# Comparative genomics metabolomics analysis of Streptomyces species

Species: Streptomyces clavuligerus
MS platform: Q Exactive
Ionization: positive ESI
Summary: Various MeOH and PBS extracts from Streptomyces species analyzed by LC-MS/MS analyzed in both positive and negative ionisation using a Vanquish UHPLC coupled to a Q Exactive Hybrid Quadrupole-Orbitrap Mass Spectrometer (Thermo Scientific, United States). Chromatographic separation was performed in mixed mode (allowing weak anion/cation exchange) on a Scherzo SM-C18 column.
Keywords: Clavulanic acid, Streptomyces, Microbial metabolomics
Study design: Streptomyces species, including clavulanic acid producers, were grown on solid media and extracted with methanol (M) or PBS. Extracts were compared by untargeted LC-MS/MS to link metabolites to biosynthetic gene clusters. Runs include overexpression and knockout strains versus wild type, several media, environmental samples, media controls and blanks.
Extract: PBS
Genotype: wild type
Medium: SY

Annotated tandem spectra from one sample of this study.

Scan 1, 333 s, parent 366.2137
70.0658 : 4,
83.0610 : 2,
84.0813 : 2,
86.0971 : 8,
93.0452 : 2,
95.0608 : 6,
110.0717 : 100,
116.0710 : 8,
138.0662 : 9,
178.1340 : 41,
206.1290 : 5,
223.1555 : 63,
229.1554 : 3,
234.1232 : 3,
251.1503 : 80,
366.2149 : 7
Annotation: C17H28N5O4+; most likely C17H27N5O4 as [M+H]+. No structure assigned.
Annotated peaks: 70.0658 C4H8N+; 86.0971 C5H12N+; 95.0608 C5H7N2+; 110.0717 C5H8N3+; 116.0710 C5H10NO2+; 138.0662 C6H8N3O+; 178.1340 C10H16N3+ (C7H12N2O4 lost); 206.1290 C11H16N3O+ (C6H12N2O3 lost); 223.1555 C11H19N4O+ (C6H9NO3 lost); 251.1503 C12H19N4O2+ (C5H9NO2 lost); 366.2149 C17H28N5O4+ (precursor)
Structure candidates for C17H27N5O4 [M+H]+, most likely first: CC(C)CC(NC(=O)C(N)Cc1cnc[nH]1)C(=O)N1CCCC1C(=O)O (0.44); CCC(C)C(NC(=O)C(N)Cc1cnc[nH]1)C(=O)N1CCCC1C(=O)O (0.16); not listed (0.40)

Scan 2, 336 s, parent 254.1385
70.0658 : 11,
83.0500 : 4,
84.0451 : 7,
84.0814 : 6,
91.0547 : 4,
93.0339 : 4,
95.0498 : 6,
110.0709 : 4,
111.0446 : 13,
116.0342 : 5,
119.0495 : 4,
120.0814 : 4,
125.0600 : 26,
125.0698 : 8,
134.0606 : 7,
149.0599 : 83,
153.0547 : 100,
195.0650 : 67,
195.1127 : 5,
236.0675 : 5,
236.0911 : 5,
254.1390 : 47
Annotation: Ion formula C13H20NO4+; adduct and structure open.
Annotated peaks: 70.0658 C4H8N+ (C9H12O4 lost); 83.0500 C5H7O+ (C8H13NO3 lost); 84.0451 C4H6NO+ (C9H14O3 lost); 84.0814 C5H10N+ (C8H10O4 lost); 91.0547 C7H7+ (C6H13NO4 lost); 95.0498 C6H7O+ (C7H13NO3 lost); 111.0446 C6H7O2+ (C7H13NO2 lost); 116.0342 C4H6NO3+ (C9H14O lost); 119.0495 C8H7O+ (C5H13NO3 lost); 120.0814 C8H10N+ (C5H10O4 lost); 125.0600 C7H9O2+ (C6H11NO2 lost); 134.0606 C8H8NO+ (C5H12O3 lost); 149.0599 C9H9O2+ (C4H11NO2 lost); 153.0547 C8H9O3+ (C5H11NO lost); 195.0650 C10H11O4+ (C3H9N lost); 254.1390 C13H20NO4+ (precursor)

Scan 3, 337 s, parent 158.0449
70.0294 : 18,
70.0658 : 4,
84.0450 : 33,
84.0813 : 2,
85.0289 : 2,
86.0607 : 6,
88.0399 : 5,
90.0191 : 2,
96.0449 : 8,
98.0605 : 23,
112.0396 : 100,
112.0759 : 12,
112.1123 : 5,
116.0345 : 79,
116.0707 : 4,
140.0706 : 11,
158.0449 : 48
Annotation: Ion formula C6H8NO4+; adduct and structure open.
Annotated peaks: 70.0294 C3H4NO+ (C3H4O3 lost); 70.0658 C4H8N+ (C2O4 lost); 84.0450 C4H6NO+ (C2H2O3 lost); 86.0607 C4H8NO+ (C2O3 lost); 88.0399 C3H6NO2+ (C3H2O2 lost); 96.0449 C5H6NO+ (CH2O3 lost); 112.0396 C5H6NO2+ (CH2O2 lost); 116.0345 C4H6NO3+ (C2H2O lost); 158.0449 C6H8NO4+ (precursor)

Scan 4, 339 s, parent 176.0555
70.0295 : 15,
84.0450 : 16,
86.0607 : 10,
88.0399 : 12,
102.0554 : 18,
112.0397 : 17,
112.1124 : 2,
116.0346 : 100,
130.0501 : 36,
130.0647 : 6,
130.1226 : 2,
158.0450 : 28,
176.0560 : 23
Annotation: Ion formula C6H10NO5+; adduct and structure open. Class: Carboxylic acids and derivatives.
Annotated peaks: 70.0295 C3H4NO+ (C3H6O4 lost); 84.0450 C4H6NO+ (C2H4O4 lost); 86.0607 C4H8NO+ (C2H2O4 lost); 88.0399 C3H6NO2+ (C3H4O3 lost); 102.0554 C4H8NO2+ (C2H2O3 lost); 112.0397 C5H6NO2+ (CH2O2 + H2O lost); 116.0346 C4H6NO3+ (C2H4O2 lost); 130.0501 C5H8NO3+ (CH2O2 lost); 158.0450 C6H8NO4+ (H2O lost); 176.0560 C6H10NO5+ (precursor)

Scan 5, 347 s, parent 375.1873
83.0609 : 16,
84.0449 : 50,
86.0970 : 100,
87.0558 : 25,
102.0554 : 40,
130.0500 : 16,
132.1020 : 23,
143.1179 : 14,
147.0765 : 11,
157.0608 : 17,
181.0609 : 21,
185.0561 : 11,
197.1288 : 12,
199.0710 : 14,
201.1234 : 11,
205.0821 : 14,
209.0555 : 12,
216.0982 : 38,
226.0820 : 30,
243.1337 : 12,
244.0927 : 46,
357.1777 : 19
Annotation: C15H27N4O7+; most likely C15H26N4O7 as [M+H]+. No structure assigned.
Annotated peaks: 83.0609 C4H7N2+; 84.0449 C4H6NO+; 86.0970 C5H12N+; 87.0558 C3H7N2O+; 102.0554 C4H8NO2+; 130.0500 C5H8NO3+; 132.1020 C6H14NO2+; 143.1179 C7H15N2O+; 147.0765 C5H11N2O3+; 157.0608 C6H9N2O3+; 181.0609 C8H9N2O3+ (C7H18N2O4 lost); 185.0561 C7H9N2O4+ (C8H18N2O3 lost); 197.1288 C10H17N2O2+ (C5H10N2O5 lost); 199.0710 C8H11N2O4+ (C7H16N2O3 lost); 201.1234 C9H17N2O3+ (C6H10N2O4 lost); 205.0821 C7H13N2O5+ (C8H14N2O2 lost); 216.0982 C8H14N3O4+ (C7H13NO3 lost); 226.0820 C9H12N3O4+ (C6H15NO3 lost); 243.1337 C11H19N2O4+ (C4H8N2O3 lost); 244.0927 C9H14N3O5+ (C6H13NO2 lost); 357.1777 C15H25N4O6+ (H2O lost)
Structure candidates for C15H26N4O7 [M+H]+, most likely first: Asn-Glu-Ile, CCC(C)C(NC(=O)C(CCC(=O)O)NC(=O)C(N)CC(N)=O)C(=O)O (0.09); Asn-Glu-Leu, CC(C)CC(NC(=O)C(CCC(=O)O)NC(=O)C(N)CC(N)=O)C(=O)O (0.06); not listed (0.85)

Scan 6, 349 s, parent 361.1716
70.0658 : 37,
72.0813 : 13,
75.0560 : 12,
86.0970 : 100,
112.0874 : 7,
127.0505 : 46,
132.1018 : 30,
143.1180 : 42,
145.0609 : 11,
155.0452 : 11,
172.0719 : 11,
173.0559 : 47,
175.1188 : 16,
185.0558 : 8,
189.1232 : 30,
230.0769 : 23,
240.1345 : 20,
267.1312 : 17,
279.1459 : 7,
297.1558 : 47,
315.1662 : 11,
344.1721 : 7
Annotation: C14H25N4O7+; most likely C14H24N4O7 as [M+H]+. No structure assigned. Class: Polypeptides.
Annotated peaks: 70.0658 C4H8N+; 72.0813 C4H10N+; 75.0560 C2H7N2O+; 86.0970 C5H12N+; 112.0874 C5H10N3+; 127.0505 C5H7N2O2+; 132.1018 C6H14NO2+; 143.1180 C7H15N2O+; 145.0609 C5H9N2O3+; 155.0452 C6H7N2O3+; 172.0719 C6H10N3O3+ (C8H15NO4 lost); 173.0559 C6H9N2O4+ (C8H16N2O3 lost); 175.1188 C6H15N4O2+ (C8H10O5 lost); 185.0558 C7H9N2O4+ (C7H16N2O3 lost); 189.1232 C8H17N2O3+ (C6H8N2O4 lost); 230.0769 C8H12N3O5+ (C6H13NO2 lost); 240.1345 C11H18N3O3+ (C3H7NO4 lost); 267.1312 C8H19N4O6+ (C6H6O lost); 279.1459 C13H19N4O3+ (CH6O4 lost); 297.1558 C13H21N4O4+ (CH2O2 + H2O lost); 315.1662 C13H23N4O5+ (CH2O2 lost)

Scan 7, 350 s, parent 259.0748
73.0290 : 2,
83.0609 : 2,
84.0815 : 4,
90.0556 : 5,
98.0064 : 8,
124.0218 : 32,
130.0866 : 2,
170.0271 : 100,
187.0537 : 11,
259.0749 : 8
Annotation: Ion formula probably C10H15N2O4S+. Class: Carboxylic acids and derivatives.
Annotated peaks: 90.0556 C3H8NO2+ (C7H7NO2S lost); 98.0064 C4H4NS+ (C6H11NO4 lost); 124.0218 C6H6NS+ (C4H9NO4 lost); 170.0271 C7H8NO2S+ (C3H7NO2 lost); 187.0537 C7H11N2O2S+ (C3H4O2 lost); 259.0749 C10H15N2O4S+ (precursor)
Structure candidates for C10H14N2O4S [M+H]+, most likely first: Northienamycin, NCCSC1=C(C(=O)O)N2C(=O)C(CO)C2C1 (0.18); not listed (0.82)

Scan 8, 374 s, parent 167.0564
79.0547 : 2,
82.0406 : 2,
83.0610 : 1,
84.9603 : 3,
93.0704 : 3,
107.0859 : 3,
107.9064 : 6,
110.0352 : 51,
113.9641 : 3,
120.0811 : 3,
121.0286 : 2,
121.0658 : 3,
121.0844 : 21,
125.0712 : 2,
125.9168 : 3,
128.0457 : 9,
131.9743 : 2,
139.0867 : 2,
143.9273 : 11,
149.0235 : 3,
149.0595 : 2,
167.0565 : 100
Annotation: C6H7N4O2+; most likely C6H6N4O2 as [M+H]+. No structure assigned.
Annotated peaks: 110.0352 C4H4N3O+ (C2H3NO lost); 128.0457 C4H6N3O2+ (C2HN lost); 167.0565 C6H7N4O2+ (precursor)
Structure candidates for C6H6N4O2 [M+H]+, most likely first: 1-Methylxanthine, Cn1c(=O)[nH]c2nc[nH]c2c1=O (0.48); 3-imino-5-methylpyrrolo[3,4-c]pyrazole-4,6-diol, Cn1c(O)c2c(c1O)C(=N)N=N2 (0.07); not listed (0.45)

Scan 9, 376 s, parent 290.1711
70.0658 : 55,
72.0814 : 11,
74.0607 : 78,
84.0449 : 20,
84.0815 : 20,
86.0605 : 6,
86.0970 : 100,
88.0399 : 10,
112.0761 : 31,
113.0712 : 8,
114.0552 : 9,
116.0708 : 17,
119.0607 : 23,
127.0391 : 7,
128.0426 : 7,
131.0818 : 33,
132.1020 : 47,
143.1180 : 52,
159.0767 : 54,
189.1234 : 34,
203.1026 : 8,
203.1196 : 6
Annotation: C12H24N3O5+; most likely C12H23N3O5 as [M+H]+. No structure assigned.
Annotated peaks: 70.0658 C4H8N+; 72.0814 C4H10N+; 74.0607 C3H8NO+; 84.0449 C4H6NO+; 84.0815 C5H10N+; 86.0605 C4H8NO+; 86.0970 C5H12N+; 88.0399 C3H6NO2+; 112.0761 C6H10NO+ (C6H14N2O4 lost); 113.0712 C5H9N2O+ (C7H15NO4 lost); 114.0552 C5H8NO2+ (C7H16N2O3 lost); 116.0708 C5H10NO2+ (C7H14N2O3 lost); 119.0607 C7H7N2+ (C5H17NO5 lost); 127.0391 C6H7O3+ (C6H17N3O2 lost); 131.0818 C5H11N2O2+ (C7H13NO3 lost); 132.1020 C6H14NO2+ (C6H10N2O3 lost); 143.1180 C7H15N2O+ (C5H9NO4 lost); 159.0767 C6H11N2O3+ (C6H13NO2 lost); 189.1234 C8H17N2O3+ (C4H7NO2 lost); 203.1026 C8H15N2O4+ (C4H9NO lost)
Structure candidates for C12H23N3O5 [M+H]+, most likely first: Thr-Gly-Leu, CC(C)CC(NC(=O)CNC(=O)C(N)C(C)O)C(=O)O (0.28); Thr-Gly-Ile, CCC(C)C(NC(=O)CNC(=O)C(N)C(C)O)C(=O)O (0.13); not listed (0.59)

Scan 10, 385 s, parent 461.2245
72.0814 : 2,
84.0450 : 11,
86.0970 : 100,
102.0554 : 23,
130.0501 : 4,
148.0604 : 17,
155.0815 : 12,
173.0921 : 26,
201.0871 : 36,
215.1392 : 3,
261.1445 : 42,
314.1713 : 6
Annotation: C19H33N4O9+; most likely C19H32N4O9 as [M+H]+. No structure assigned.
Annotated peaks: 84.0450 C4H6NO+; 86.0970 C5H12N+; 102.0554 C4H8NO2+; 130.0501 C5H8NO3+; 148.0604 C5H10NO4+; 155.0815 C7H11N2O2+; 173.0921 C7H13N2O3+; 201.0871 C8H13N2O4+; 261.1445 C11H21N2O5+; 314.1713 C14H24N3O5+ (C5H9NO4 lost)

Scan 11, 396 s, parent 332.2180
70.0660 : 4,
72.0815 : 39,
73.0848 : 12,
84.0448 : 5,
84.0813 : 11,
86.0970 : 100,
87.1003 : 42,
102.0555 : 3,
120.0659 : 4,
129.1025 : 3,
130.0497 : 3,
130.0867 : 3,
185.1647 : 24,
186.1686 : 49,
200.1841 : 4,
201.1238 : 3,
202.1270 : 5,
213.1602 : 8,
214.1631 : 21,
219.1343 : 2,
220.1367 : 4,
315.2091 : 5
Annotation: C15H30N3O5+; most likely C15H29N3O5 as [M+H]+. No structure assigned.
Annotated peaks: 72.0815 C4H10N+; 84.0448 C4H6NO+; 84.0813 C5H10N+; 86.0970 C5H12N+; 120.0659 C4H10NO3+; 185.1647 C10H21N2O+ (C5H9NO4 lost); 213.1602 C11H21N2O2+ (C4H9NO3 lost)

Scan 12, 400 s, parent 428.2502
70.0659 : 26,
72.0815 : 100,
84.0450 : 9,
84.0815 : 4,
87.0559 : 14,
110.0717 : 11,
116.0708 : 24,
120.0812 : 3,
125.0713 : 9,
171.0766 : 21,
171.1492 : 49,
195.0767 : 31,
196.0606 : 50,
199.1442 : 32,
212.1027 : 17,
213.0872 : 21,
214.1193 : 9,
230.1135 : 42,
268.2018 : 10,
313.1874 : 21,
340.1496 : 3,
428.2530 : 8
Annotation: C19H34N5O6+; most likely C19H33N5O6 as [M+H]+. No structure assigned.
Annotated peaks: 70.0659 C4H8N+; 72.0815 C4H10N+; 84.0450 C4H6NO+; 84.0815 C5H10N+; 87.0559 C3H7N2O+; 110.0717 C5H8N3+; 116.0708 C5H10NO2+; 125.0713 C6H9N2O+; 171.0766 C7H11N2O3+; 171.1492 C9H19N2O+; 195.0767 C9H11N2O3+; 196.0606 C9H10NO4+; 199.1442 C10H19N2O2+; 212.1027 C9H14N3O3+; 213.0872 C9H13N2O4+; 214.1193 C9H16N3O3+; 230.1135 C9H16N3O4+ (C10H18N2O2 lost); 268.2018 C14H26N3O2+ (C5H8N2O4 lost); 313.1874 C14H25N4O4+ (C5H9NO2 lost); 428.2530 C19H34N5O6+ (precursor)
Structure candidates for C19H33N5O6 [M+H]+, most likely first: CC(C)C(N)C(=O)NC(C(=O)NC(CC(N)=O)C(=O)N1CCCC1C(=O)O)C(C)C (in silico) (0.20); not listed (0.80)

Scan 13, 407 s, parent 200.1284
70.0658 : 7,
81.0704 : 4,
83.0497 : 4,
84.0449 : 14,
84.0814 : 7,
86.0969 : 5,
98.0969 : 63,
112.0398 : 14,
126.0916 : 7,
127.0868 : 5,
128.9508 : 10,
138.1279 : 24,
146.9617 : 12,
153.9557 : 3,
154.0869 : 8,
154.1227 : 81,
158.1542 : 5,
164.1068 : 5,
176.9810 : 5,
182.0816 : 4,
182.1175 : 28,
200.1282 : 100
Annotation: C10H18NO3+; most likely C10H17NO3 as [M+H]+. No structure assigned.
Annotated peaks: 70.0658 C4H8N+ (C6H10O3 lost); 81.0704 C6H9+ (C4H9NO3 lost); 83.0497 C5H7O+ (C5H11NO2 lost); 84.0449 C4H6NO+ (C6H12O2 lost); 84.0814 C5H10N+ (C5H8O3 lost); 86.0969 C5H12N+ (C5H6O3 lost); 98.0969 C6H12N+ (C4H6O3 lost); 112.0398 C5H6NO2+ (C5H12O lost); 126.0916 C7H12NO+ (C3H6O2 lost); 138.1279 C9H16N+ (CH2O3 lost); 154.0869 C8H12NO2+ (C2H6O lost); 154.1227 C9H16NO+ (CH2O2 lost); 164.1068 C10H14NO+ (2 H2O lost); 182.1175 C10H16NO2+ (H2O lost); 200.1282 C10H18NO3+ (precursor)

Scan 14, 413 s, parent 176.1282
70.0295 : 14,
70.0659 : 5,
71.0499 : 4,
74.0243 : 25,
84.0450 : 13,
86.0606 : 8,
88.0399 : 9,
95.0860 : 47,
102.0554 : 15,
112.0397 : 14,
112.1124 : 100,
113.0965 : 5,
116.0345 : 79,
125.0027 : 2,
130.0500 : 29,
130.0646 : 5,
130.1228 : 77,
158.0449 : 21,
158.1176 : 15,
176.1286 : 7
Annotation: C8H18NO3+; most likely C8H17NO3 as [M+H]+. No structure assigned. Class: Carboxylic acids and derivatives.
Annotated peaks: 70.0295 C3H4NO+ (C5H14O2 lost); 70.0659 C4H8N+ (C4H10O3 lost); 71.0499 C4H7O+ (C4H11NO2 lost); 74.0243 C2H4NO2+ (C6H14O lost); 84.0450 C4H6NO+ (C4H12O2 lost); 86.0606 C4H8NO+ (C4H10O2 lost); 88.0399 C3H6NO2+ (C5H12O lost); 95.0860 C7H11+ (CH7NO3 lost); 102.0554 C4H8NO2+ (C4H10O lost); 112.1124 C7H14N+ (CH2O2 + H2O lost); 113.0965 C7H13O+ (CH5NO2 lost); 130.1228 C7H16NO+ (CH2O2 lost); 158.1176 C8H16NO2+ (H2O lost); 176.1286 C8H18NO3+ (precursor)
Structure candidates for C8H17NO3 [M+H]+, most likely first: 2-amino-3-hydroxyoctanoic acid, CCCCCC(O)C(N)C(=O)O (0.44); not listed (0.56)

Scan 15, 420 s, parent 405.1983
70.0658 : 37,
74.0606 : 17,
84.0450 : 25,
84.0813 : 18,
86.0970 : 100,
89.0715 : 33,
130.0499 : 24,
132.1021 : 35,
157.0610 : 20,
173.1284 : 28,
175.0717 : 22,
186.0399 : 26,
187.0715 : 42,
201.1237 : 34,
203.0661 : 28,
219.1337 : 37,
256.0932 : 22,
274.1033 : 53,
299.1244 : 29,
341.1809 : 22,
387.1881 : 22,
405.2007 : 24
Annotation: C16H29N4O8+; most likely C16H28N4O8 as [M+H]+. No structure assigned.
Annotated peaks: 70.0658 C4H8N+; 74.0606 C3H8NO+; 84.0450 C4H6NO+; 84.0813 C5H10N+; 86.0970 C5H12N+; 89.0715 C3H9N2O+; 130.0499 C5H8NO3+; 132.1021 C6H14NO2+; 157.0610 C6H9N2O3+; 173.1284 C8H17N2O2+; 175.0717 C6H11N2O4+; 186.0399 C7H8NO5+; 187.0715 C7H11N2O4+; 201.1237 C9H17N2O3+; 203.0661 C7H11N2O5+; 219.1337 C9H19N2O4+ (C7H10N2O4 lost); 256.0932 C10H14N3O5+ (C6H15NO3 lost); 274.1033 C10H16N3O6+ (C6H13NO2 lost); 299.1244 C13H19N2O6+ (C3H10N2O2 lost); 387.1881 C16H27N4O7+ (H2O lost); 405.2007 C16H29N4O8+ (precursor)
Structure candidates for C16H28N4O8 [M+H]+, most likely first: CCC(C)C(NC(=O)C(CO)NC(=O)C(CC(=O)O)NC(=O)C(C)N)C(=O)O (in silico) (0.13); CC(C)CC(NC(=O)C(CO)NC(=O)C(CC(=O)O)NC(=O)C(C)N)C(=O)O (in silico) (0.06); not listed (0.81)

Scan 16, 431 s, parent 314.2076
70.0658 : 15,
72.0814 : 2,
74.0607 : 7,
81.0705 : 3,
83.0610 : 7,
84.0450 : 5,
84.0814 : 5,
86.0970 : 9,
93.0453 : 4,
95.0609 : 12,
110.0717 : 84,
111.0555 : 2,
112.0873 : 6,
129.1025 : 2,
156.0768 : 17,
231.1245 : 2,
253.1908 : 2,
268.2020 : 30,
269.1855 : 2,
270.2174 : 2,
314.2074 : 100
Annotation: Level 3: related to the [M+H]+ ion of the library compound, CCCCCCCCC(=O)NC(Cc1c[nH]cn1)C(=O)O, with +H2O (+18.0106 Da). Ion formula C15H28N3O4+. Most simply water added: a hydrated form, or a less dehydrated ion of the same compound, position undetermined. The formula is firmer than the structure.
Annotated peaks: 70.0658 C4H8N+; 72.0814 C4H10N+; 74.0607 C3H8NO+; 81.0705 C6H9+; 83.0610 C4H7N2+; 84.0450 C4H6NO+; 84.0814 C5H10N+; 86.0970 C5H12N+; 93.0453 C5H5N2+; 95.0609 C5H7N2+; 110.0717 C5H8N3+; 111.0555 C5H7N2O+; 112.0873 C5H10N3+; 129.1025 C6H13N2O+ (C9H15NO3 lost); 156.0768 C6H10N3O2+ (C9H18O2 lost); 253.1908 C14H25N2O2+ (CH3NO2 lost); 268.2020 C14H26N3O2+ (CH2O2 lost); 270.2174 C14H28N3O2+ (CO2 lost); 314.2074 C15H28N3O4+ (precursor)

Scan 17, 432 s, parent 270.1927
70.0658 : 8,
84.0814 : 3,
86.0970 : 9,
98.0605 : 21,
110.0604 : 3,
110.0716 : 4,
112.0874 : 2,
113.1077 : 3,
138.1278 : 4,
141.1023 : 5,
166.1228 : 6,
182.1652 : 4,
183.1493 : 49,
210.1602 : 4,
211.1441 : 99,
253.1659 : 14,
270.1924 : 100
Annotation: C12H24N5O2+; most likely C12H23N5O2 as [M+H]+. No structure assigned.
Annotated peaks: 70.0658 C4H8N+; 86.0970 C5H12N+ (C7H12N4O2 lost); 98.0605 C5H8NO+ (C7H16N4O lost); 138.1278 C9H16N+ (C3H8N4O2 lost); 141.1023 C7H13N2O+ (C5H11N3O lost); 166.1228 C10H16NO+ (C2H8N4O lost); 183.1493 C10H19N2O+ (C2H5N3O lost); 211.1441 C11H19N2O2+ (CH5N3 lost); 253.1659 C12H21N4O2+ (NH3 lost); 270.1924 C12H24N5O2+ (precursor)
Structure candidates for C12H23N5O2 [M+H]+, most likely first: cyclo(L-Leu-Arg), CC(C)CC1NC(=O)C(CCCNC(=N)N)NC1=O (0.44); CCC(C)C1NC(=O)C(CCCNC(=N)N)NC1=O (in silico) (0.07); not listed (0.49)

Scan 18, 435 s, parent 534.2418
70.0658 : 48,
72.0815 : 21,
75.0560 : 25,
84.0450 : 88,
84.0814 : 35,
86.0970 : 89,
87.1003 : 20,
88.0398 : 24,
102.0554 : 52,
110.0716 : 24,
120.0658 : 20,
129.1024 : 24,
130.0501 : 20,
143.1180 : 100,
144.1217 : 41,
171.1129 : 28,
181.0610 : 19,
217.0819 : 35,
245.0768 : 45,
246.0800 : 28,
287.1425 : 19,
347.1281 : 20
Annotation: C21H36N5O11+; most likely C21H35N5O11 as [M+H]+. No structure assigned. Class: Polypeptides.
Annotated peaks: 70.0658 C4H8N+; 72.0815 C4H10N+; 75.0560 C2H7N2O+; 84.0450 C4H6NO+; 84.0814 C5H10N+; 86.0970 C5H12N+; 88.0398 C3H6NO2+; 102.0554 C4H8NO2+; 110.0716 C5H8N3+; 120.0658 C4H10NO3+; 129.1024 C6H13N2O+; 130.0501 C5H8NO3+; 143.1180 C7H15N2O+; 171.1129 C8H15N2O2+; 181.0610 C8H9N2O3+; 217.0819 C8H13N2O5+; 245.0768 C9H13N2O6+; 246.0800 C16H10N2O+•; 287.1425 C19H17N3+•

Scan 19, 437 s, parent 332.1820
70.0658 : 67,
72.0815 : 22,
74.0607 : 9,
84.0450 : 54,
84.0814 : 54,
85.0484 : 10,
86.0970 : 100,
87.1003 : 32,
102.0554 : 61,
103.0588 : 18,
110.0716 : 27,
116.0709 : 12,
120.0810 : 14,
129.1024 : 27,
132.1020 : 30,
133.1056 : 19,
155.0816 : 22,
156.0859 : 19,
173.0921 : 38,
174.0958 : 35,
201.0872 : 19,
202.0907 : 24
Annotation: C14H26N3O6+; most likely C14H25N3O6 as [M+H]+. No structure assigned.
Annotated peaks: 70.0658 C4H8N+; 72.0815 C4H10N+; 74.0607 C3H8NO+; 84.0450 C4H6NO+; 84.0814 C5H10N+; 86.0970 C5H12N+; 102.0554 C4H8NO2+; 110.0716 C5H8N3+; 116.0709 C5H10NO2+; 120.0810 C8H10N+; 129.1024 C6H13N2O+; 132.1020 C6H14NO2+; 155.0816 C7H11N2O2+ (C7H15NO4 lost); 173.0921 C7H13N2O3+ (C7H13NO3 lost); 201.0872 C8H13N2O4+ (C6H13NO2 lost)
Structure candidates for C14H25N3O6 [M+H]+, most likely first: Glu-Ala-Leu, CC(C)CC(NC(=O)C(C)NC(=O)C(N)CCC(=O)O)C(=O)O (0.17); Glu-Ala-Ile, CCC(C)C(NC(=O)C(C)NC(=O)C(N)CCC(=O)O)C(=O)O (0.12); not listed (0.71)

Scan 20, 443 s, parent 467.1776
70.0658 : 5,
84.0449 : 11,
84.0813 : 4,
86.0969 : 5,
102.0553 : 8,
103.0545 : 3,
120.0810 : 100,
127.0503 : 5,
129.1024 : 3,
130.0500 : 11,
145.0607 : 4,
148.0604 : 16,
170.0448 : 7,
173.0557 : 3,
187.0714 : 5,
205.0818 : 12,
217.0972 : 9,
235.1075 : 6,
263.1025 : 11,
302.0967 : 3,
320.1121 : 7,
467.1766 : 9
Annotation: C20H27N4O9+; most likely C20H26N4O9 as [M+H]+. No structure assigned.
Annotated peaks: 70.0658 C4H8N+; 84.0449 C4H6NO+; 86.0969 C5H12N+; 102.0553 C4H8NO2+; 120.0810 C8H10N+; 127.0503 C5H7N2O2+; 130.0500 C5H8NO3+; 148.0604 C5H10NO4+; 170.0448 C7H8NO4+; 187.0714 C7H11N2O4+; 205.0818 C7H13N2O5+; 217.0972 C12H13N2O2+; 235.1075 C12H15N2O3+; 263.1025 C13H15N2O4+; 467.1766 C20H27N4O9+ (precursor)
Structure candidates for C20H26N4O9 [M+H]+, most likely first: NC(Cc1ccccc1)C(=O)NC(CC(=O)O)C(=O)NCC(=O)NC(CCC(=O)O)C(=O)O (in silico) (0.21); not listed (0.79)

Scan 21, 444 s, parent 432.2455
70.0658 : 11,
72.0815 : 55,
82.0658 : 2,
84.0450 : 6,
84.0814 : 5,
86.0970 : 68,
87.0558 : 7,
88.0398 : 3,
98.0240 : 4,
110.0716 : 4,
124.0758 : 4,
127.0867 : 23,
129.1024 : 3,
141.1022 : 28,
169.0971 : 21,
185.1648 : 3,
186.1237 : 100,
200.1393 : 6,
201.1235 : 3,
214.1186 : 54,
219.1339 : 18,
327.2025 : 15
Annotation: C18H34N5O7+; most likely C18H33N5O7 as [M+H]+. No structure assigned.
Annotated peaks: 70.0658 C4H8N+; 72.0815 C4H10N+; 84.0450 C4H6NO+; 84.0814 C5H10N+; 86.0970 C5H12N+; 87.0558 C3H7N2O+; 98.0240 C4H4NO2+; 110.0716 C5H8N3+; 127.0867 C6H11N2O+; 141.1022 C7H13N2O+; 169.0971 C8H13N2O2+; 186.1237 C8H16N3O2+; 200.1393 C9H18N3O2+; 214.1186 C9H16N3O3+; 219.1339 C9H19N2O4+; 327.2025 C15H27N4O4+ (C3H7NO3 lost)
Structure candidates for C18H33N5O7 [M+H]+, most likely first: CC(C)CC(NC(=O)C(NC(=O)C(N)CC(N)=O)C(C)C)C(=O)NC(CO)C(=O)O (in silico) (0.12); not listed (0.88)

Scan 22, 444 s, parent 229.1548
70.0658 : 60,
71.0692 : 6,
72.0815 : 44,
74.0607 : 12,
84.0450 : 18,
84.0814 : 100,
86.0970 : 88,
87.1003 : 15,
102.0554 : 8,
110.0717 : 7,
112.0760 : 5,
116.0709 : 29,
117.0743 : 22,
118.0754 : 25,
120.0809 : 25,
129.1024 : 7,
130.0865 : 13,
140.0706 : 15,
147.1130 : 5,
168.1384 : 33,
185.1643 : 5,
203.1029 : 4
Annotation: C11H21N2O3+; most likely C11H20N2O3 as [M+H]+. No structure assigned. Class: Carboxylic acids and derivatives.
Annotated peaks: 70.0658 C4H8N+ (C7H13NO3 lost); 72.0815 C4H10N+ (C7H11NO3 lost); 74.0607 C3H8NO+ (C8H13NO2 lost); 84.0450 C4H6NO+ (C7H15NO2 lost); 84.0814 C5H10N+ (C6H11NO3 lost); 86.0970 C5H12N+ (C6H9NO3 lost); 102.0554 C4H8NO2+ (C7H13NO lost); 112.0760 C6H10NO+ (C5H11NO2 lost); 116.0709 C5H10NO2+ (C6H11NO lost); 120.0809 C8H10N+ (C3H11NO3 lost); 129.1024 C6H13N2O+ (C5H8O2 lost); 130.0865 C6H12NO2+ (C5H9NO lost); 140.0706 C7H10NO2+ (C4H11NO lost); 147.1130 C6H15N2O2+ (C5H6O lost); 168.1384 C10H18NO+ (CH3NO2 lost); 185.1643 C10H21N2O+ (CO2 lost)

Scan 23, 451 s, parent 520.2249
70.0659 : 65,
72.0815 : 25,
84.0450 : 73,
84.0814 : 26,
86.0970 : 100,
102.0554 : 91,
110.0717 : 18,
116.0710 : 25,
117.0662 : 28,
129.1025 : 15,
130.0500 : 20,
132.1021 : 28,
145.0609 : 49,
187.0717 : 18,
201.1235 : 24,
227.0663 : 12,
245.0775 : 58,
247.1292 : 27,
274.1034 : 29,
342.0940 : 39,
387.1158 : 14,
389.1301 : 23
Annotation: C20H34N5O11+; most likely C20H33N5O11 as [M+H]+. No structure assigned.
Annotated peaks: 70.0659 C4H8N+; 72.0815 C4H10N+; 84.0450 C4H6NO+; 84.0814 C5H10N+; 86.0970 C5H12N+; 102.0554 C4H8NO2+; 110.0717 C5H8N3+; 116.0710 C5H10NO2+; 117.0662 C4H9N2O2+; 129.1025 C6H13N2O+; 130.0500 C5H8NO3+; 132.1021 C6H14NO2+; 145.0609 C5H9N2O3+; 187.0717 C7H11N2O4+; 201.1235 C9H17N2O3+; 227.0663 C9H11N2O5+; 245.0775 C9H13N2O6+; 247.1292 C10H19N2O5+; 274.1034 C10H16N3O6+; 342.0940 C13H16N3O8+ (C7H18N2O3 lost); 387.1158 C14H19N4O9+ (C6H15NO2 lost); 389.1301 C14H21N4O9+ (C6H13NO2 lost)

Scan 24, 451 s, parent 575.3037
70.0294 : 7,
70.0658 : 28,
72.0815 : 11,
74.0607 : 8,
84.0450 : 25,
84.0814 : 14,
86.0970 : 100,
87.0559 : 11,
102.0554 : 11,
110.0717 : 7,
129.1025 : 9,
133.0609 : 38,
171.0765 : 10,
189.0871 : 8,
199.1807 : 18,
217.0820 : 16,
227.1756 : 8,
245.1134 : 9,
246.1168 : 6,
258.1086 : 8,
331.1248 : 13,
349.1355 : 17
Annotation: C24H43N6O10+; most likely C24H42N6O10 as [M+H]+. No structure assigned.
Annotated peaks: 70.0294 C3H4NO+; 70.0658 C4H8N+; 72.0815 C4H10N+; 74.0607 C3H8NO+; 84.0450 C4H6NO+; 84.0814 C5H10N+; 86.0970 C5H12N+; 87.0559 C3H7N2O+; 102.0554 C4H8NO2+; 110.0717 C5H8N3+; 129.1025 C6H13N2O+; 133.0609 C4H9N2O3+; 171.0765 C7H11N2O3+; 189.0871 C7H13N2O4+; 199.1807 C11H23N2O+; 217.0820 C8H13N2O5+; 227.1756 C12H23N2O2+; 245.1134 C10H17N2O5+; 258.1086 C10H16N3O5+; 331.1248 C12H19N4O7+; 349.1355 C12H21N4O8+

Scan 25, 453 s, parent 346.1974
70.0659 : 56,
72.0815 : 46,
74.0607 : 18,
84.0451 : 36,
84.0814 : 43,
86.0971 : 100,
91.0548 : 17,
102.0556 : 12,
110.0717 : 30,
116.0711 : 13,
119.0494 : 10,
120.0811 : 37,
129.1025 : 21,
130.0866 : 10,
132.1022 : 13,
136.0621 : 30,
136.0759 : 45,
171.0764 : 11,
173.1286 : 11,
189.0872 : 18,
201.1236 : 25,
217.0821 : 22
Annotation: C15H28N3O6+; most likely C15H27N3O6 as [M+H]+. No structure assigned.
Annotated peaks: 70.0659 C4H8N+; 72.0815 C4H10N+; 74.0607 C3H8NO+; 84.0451 C4H6NO+; 84.0814 C5H10N+; 86.0971 C5H12N+; 91.0548 C7H7+; 102.0556 C4H8NO2+; 110.0717 C5H8N3+; 116.0711 C5H10NO2+; 119.0494 C8H7O+; 120.0811 C8H10N+; 129.1025 C6H13N2O+; 130.0866 C6H12NO2+; 132.1022 C6H14NO2+; 136.0759 C8H10NO+; 171.0764 C7H11N2O3+ (C8H17NO3 lost); 173.1286 C8H17N2O2+ (C7H11NO4 lost); 189.0872 C7H13N2O4+ (C8H15NO2 lost); 201.1236 C9H17N2O3+ (C6H11NO3 lost); 217.0821 C8H13N2O5+ (C7H15NO lost)
